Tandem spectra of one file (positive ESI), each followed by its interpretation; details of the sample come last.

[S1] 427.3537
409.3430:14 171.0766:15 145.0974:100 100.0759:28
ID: Ion C24H47N2O4+, likely [M+H]+ of C24H46N2O4; structure open. Class: Carboxylic acids and derivatives. (p = 0.94). Eluted at 478 s.
Assigned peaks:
  100.0759 C5H10NO+
  145.0974 C6H13N2O2+
  171.0766 C7H11N2O3+
  409.3430 C24H45N2O3+ loss of H2O

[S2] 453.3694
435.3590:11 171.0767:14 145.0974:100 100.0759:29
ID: Formula C26H48N2O4 ([M+H]+), rings plus double bonds: 4. No structure assigned. Eluted at 486 s.
Assigned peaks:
  100.0759 C5H10NO+
  145.0974 C6H13N2O2+
  171.0767 C7H11N2O3+
  435.3590 C26H47N2O3+ loss of H2O

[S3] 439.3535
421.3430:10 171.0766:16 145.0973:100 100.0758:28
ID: Ion C25H47N2O4+, likely [M+H]+ of C25H46N2O4; structure open. Class: Carboxylic acids and derivatives. (p = 0.84). Eluted at 477 s.
Assigned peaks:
  100.0758 C5H10NO+
  145.0973 C6H13N2O2+
  171.0766 C7H11N2O3+
  421.3430 C25H45N2O3+ loss of H2O

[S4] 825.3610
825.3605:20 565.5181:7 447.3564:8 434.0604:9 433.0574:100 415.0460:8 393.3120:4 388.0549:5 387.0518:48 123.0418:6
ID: No confident match or formula. Eluted at 496 s.

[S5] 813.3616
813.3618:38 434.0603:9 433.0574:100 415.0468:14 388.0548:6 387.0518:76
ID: No confident match or formula. Eluted at 494 s.

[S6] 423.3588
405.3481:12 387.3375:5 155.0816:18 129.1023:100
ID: Ion formula C25H47N2O3+; adduct and structure open. Class: Carboxylic acids and derivatives. (p = 0.98). Eluted at 478 s.
Assigned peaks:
  129.1023 C6H13N2O+
  155.0816 C7H11N2O2+
  387.3375 C25H43N2O+ loss of 2 H2O
  405.3481 C25H45N2O2+ loss of H2O

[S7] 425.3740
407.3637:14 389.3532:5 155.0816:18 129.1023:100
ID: Ion C25H49N2O3+, likely [M+H]+ of C25H48N2O3; structure open. Class: Carboxylic acids and derivatives. (p = 0.92). Eluted at 497 s.
Assigned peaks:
  129.1023 C6H13N2O+
  155.0816 C7H11N2O2+
  389.3532 C25H45N2O+ loss of 2 H2O
  407.3637 C25H47N2O2+ loss of H2O

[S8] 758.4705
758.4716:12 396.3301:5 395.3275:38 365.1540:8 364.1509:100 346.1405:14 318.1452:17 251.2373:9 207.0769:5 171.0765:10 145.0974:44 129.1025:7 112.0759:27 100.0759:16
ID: Ion formula C40H64N5O9+; adduct and structure open. Class: Peptidomimetics. (p = 0.98). Eluted at 480 s.
Assigned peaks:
  100.0759 C5H10NO+
  112.0759 C6H10NO+
  129.1025 C6H13N2O+
  145.0974 C6H13N2O2+
  171.0765 C7H11N2O3+
  207.0769 C10H11N2O3+
  251.2373 C17H31O+
  318.1452 C16H20N3O4+
  346.1405 C17H20N3O5+
  364.1509 C17H22N3O6+
  395.3275 C23H43N2O3+
  758.4716 C40H64N5O9+ precursor

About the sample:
Species: Streptomyces sp.
Mass spectrometer: Q Exactive
Time: 14 days
Extract: methanol
Medium: ISP-2 agar
Method: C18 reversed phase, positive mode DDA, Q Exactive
Material: culture extract
Study: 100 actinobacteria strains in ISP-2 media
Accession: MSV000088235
